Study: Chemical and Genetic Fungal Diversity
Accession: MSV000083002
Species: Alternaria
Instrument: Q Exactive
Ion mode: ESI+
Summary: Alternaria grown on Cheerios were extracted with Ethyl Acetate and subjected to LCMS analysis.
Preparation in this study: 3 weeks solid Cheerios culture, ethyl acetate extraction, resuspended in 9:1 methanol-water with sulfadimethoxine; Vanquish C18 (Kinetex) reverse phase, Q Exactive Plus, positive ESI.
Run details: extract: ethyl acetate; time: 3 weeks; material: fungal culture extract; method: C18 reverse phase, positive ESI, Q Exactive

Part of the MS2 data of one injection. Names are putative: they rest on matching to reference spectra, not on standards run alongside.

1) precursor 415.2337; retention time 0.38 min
mass_to_charge 58.0653; rel_int 1.00; ann C3H8N+ / mass_to_charge 86.0962; rel_int 0.11; ann C5H12N+ / mass_to_charge 119.0853; rel_int 0.25 / mass_to_charge 132.0806; rel_int 0.16; ann C9H10N+ / mass_to_charge 139.0721; rel_int 0.10 / mass_to_charge 170.1169; rel_int 0.13 / mass_to_charge 171.1487; rel_int 0.18; ann C9H19N2O+ / mass_to_charge 189.1024; rel_int 0.15; ann C11H13N2O+ / mass_to_charge 199.1439; rel_int 0.12; ann C10H19N2O2+ / mass_to_charge 214.1067; rel_int 0.39 / mass_to_charge 217.0966; rel_int 0.13; ann C12H13N2O2+ / mass_to_charge 238.1545; rel_int 0.08; ann C12H20N3O2+ / mass_to_charge 256.1803; rel_int 0.28; ann C16H22N3+ / mass_to_charge 302.1488; rel_int 0.09 / mass_to_charge 312.1696; rel_int 0.53; ann C18H22N3O2+ / mass_to_charge 330.1800; rel_int 0.11; ann C18H24N3O3+ loss of C4H7NO / mass_to_charge 396.2877; rel_int 0.11 / mass_to_charge 415.2334; rel_int 0.18; ann C22H31N4O4+ (precursor).
Which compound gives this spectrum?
Tentative: Tentoxin (C22H30N4O4, [M+H]+), CC(C)CC1NC(=O)C(C)N(C)C(=O)CNC(=O)C(=Cc2ccccc2)N(C)C1=O, or a close isomer. Belongs to Carboxylic acids and derivatives.

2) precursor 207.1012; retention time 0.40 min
mass_to_charge 84.9596; rel_int 0.12 / mass_to_charge 93.0698; rel_int 0.06; ann C7H9+ / mass_to_charge 98.0599; rel_int 0.10 / mass_to_charge 106.0861; rel_int 0.08 / mass_to_charge 120.0806; rel_int 0.09 / mass_to_charge 124.0731; rel_int 0.08 / mass_to_charge 133.0646; rel_int 0.31; ann C9H9O+ loss of C3H6O2 / mass_to_charge 135.0438; rel_int 1.00; ann C8H7O2+ loss of C4H8O / mass_to_charge 143.0853; rel_int 0.05; ann C11H11+ loss of CH2O2 + H2O / mass_to_charge 143.9966; rel_int 0.07 / mass_to_charge 144.0653; rel_int 0.35 / mass_to_charge 145.0645; rel_int 0.08; ann C10H9O+ loss of C2H6O2 / mass_to_charge 147.0801; rel_int 0.09; ann C10H11O+ loss of C2H4O2 / mass_to_charge 161.0957; rel_int 0.25; ann C11H13O+ loss of CH2O2 / mass_to_charge 171.0800; rel_int 0.11; ann C12H11O+ loss of 2 H2O / mass_to_charge 189.0373; rel_int 0.07 / mass_to_charge 189.0900; rel_int 0.10; ann C12H13O2+ loss of H2O / mass_to_charge 207.0973; rel_int 0.10.
Which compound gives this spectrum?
The ion is C12H15O3+.

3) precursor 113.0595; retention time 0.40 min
mass_to_charge 57.0337; rel_int 0.03; ann C3H5O+ loss of C3H4O / mass_to_charge 67.0542; rel_int 0.14; ann C5H7+ loss of CH2O2 / mass_to_charge 68.0495; rel_int 0.07 / mass_to_charge 69.0334; rel_int 0.55; ann C4H5O+ loss of C2H4O / mass_to_charge 69.0698; rel_int 0.06; ann C5H9+ loss of CO2 / mass_to_charge 70.0287; rel_int 0.29 / mass_to_charge 70.0651; rel_int 0.04 / mass_to_charge 71.0491; rel_int 0.09; ann C4H7O+ loss of C2H2O / mass_to_charge 72.9370; rel_int 0.13 / mass_to_charge 79.0540; rel_int 0.06 / mass_to_charge 85.0647; rel_int 0.05; ann C5H9O+ loss of CO / mass_to_charge 86.0598; rel_int 0.05 / mass_to_charge 90.9475; rel_int 0.08 / mass_to_charge 95.0489; rel_int 0.10; ann C6H7O+ loss of H2O / mass_to_charge 95.0854; rel_int 0.04 / mass_to_charge 96.0078; rel_int 0.17 / mass_to_charge 96.0805; rel_int 0.10 / mass_to_charge 113.0594; rel_int 1.00; ann C6H9O2+ (precursor).
Which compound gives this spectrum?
The ion is C6H9O2+.
Possible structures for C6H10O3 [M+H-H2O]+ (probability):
- 14% (Hydroxyethyl)methacrylate, C=C(C)C(=O)OCCO
- 86% other
